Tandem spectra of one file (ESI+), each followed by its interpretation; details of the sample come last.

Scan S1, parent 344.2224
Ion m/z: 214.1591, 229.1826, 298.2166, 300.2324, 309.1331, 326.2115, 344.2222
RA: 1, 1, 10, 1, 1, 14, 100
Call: Ion C21H30NO3+, likely [M+H]+ of C21H29NO3; structure open. Confidence 0.77. RT 5.7 min.
Peak assignments: 214.1591 = C15H20N+ (C6H10O3 lost); 298.2166 = C20H28NO+ (CH2O2 lost); 300.2324 = C20H30NO+ (CO2 lost); 326.2115 = C21H28NO2+ (H2O lost); 344.2222 = precursor

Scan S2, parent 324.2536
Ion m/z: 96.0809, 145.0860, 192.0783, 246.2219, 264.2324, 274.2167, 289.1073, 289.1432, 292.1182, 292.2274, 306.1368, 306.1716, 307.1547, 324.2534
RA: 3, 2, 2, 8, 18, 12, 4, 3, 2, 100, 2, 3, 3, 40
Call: Ion formula C19H34NO3+; adduct and structure open. Confidence 0.99. RT 5.8 min.
Peak assignments: 246.2219 = C17H28N+ (C2H6O3 lost); 264.2324 = C17H30NO+ (C2H4O2 lost); 274.2167 = C18H28NO+ (CH6O2 lost); 292.2274 = C18H30NO2+ (CH4O lost); 324.2534 = precursor

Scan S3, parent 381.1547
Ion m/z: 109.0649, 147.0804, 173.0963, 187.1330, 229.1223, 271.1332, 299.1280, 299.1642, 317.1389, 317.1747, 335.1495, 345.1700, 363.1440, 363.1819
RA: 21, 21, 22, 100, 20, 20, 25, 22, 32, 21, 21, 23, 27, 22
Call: Ion C19H25O8+, likely [M+H]+ of C19H24O8; structure open. Confidence 0.83. RT 5.8 min.
Peak assignments: 109.0649 = C7H9O+; 147.0804 = C10H11O+; 173.0963 = C12H13O+; 187.1330 = C10H19O3+ (C9H6O5 lost); 229.1223 = C15H17O2+ (C4H8O6 lost); 271.1332 = C17H19O3+ (C2H6O5 lost); 299.1280 = C18H19O4+ (CH6O4 lost); 317.1389 = C18H21O5+ (CH2O2 + H2O lost); 335.1495 = C18H23O6+ (CH2O2 lost); 363.1440 = C19H23O7+ (H2O lost)

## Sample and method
Source given for the study: environmental samples
Instrument: Q Exactive
Run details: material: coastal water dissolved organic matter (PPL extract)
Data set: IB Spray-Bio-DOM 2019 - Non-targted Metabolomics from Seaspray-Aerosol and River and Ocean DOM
